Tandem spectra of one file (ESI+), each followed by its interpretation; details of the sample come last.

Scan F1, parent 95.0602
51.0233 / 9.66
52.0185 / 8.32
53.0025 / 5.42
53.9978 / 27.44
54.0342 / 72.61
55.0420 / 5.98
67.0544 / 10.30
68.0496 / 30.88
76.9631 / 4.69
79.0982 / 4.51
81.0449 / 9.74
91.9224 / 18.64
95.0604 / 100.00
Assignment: Composition C5H7N2+; not identified further. (p = 1.00). Eluted at 15.5 min.

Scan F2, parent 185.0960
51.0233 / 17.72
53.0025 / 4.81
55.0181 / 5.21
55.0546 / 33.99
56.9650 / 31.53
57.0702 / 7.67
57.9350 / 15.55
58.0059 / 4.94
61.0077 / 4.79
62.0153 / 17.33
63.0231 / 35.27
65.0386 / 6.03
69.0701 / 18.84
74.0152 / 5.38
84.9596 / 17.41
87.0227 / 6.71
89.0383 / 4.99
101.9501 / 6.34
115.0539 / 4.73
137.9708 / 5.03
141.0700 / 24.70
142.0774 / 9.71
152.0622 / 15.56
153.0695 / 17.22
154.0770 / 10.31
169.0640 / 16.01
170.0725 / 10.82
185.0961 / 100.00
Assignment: Composition C13H13O+; not identified further. May be an in-source fragment. (p = 0.94). Eluted at 9.8 min.

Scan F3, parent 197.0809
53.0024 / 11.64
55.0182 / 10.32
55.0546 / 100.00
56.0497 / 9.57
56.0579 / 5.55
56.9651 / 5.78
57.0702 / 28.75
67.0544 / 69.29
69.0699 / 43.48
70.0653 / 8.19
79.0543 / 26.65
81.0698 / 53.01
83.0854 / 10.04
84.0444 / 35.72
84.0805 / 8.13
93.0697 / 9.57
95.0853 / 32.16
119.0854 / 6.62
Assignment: Main product ions: 81.0698 C6H9+, 69.0699 C5H9+, 67.0544 C5H7+, 55.0546 C4H7+. Composition C10H13O4+; not identified further. (p = 0.97). Eluted at 7.9 min.

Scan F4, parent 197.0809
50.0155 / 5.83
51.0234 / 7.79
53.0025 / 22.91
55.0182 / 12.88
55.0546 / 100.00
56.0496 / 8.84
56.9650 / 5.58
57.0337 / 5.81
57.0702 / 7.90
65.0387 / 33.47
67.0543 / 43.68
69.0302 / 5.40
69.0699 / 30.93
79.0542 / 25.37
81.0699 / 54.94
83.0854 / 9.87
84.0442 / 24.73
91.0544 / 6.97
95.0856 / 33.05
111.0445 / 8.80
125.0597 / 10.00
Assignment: Assigned ions: 81.0699 C6H9+, 67.0543 C5H7+, 55.0546 C4H7+. Composition C10H13O4+; not identified further. (p = 0.97). Eluted at 7.5 min.

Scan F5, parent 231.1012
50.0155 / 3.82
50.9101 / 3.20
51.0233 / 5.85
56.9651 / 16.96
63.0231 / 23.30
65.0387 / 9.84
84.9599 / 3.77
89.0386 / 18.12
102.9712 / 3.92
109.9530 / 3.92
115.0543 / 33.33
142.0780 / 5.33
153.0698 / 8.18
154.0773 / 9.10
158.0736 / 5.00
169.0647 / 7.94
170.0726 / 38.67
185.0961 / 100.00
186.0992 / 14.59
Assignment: Ion C14H15O3+, likely [M+H]+ of C14H14O3; structure open. Class: Naphthalenes. (p = 0.99). Eluted at 9.8 min.

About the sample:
Organism or sample type: Homo sapiens
MS platform: Q Exactive
Material: plasma
Clinical group: first episode psychosis
Title: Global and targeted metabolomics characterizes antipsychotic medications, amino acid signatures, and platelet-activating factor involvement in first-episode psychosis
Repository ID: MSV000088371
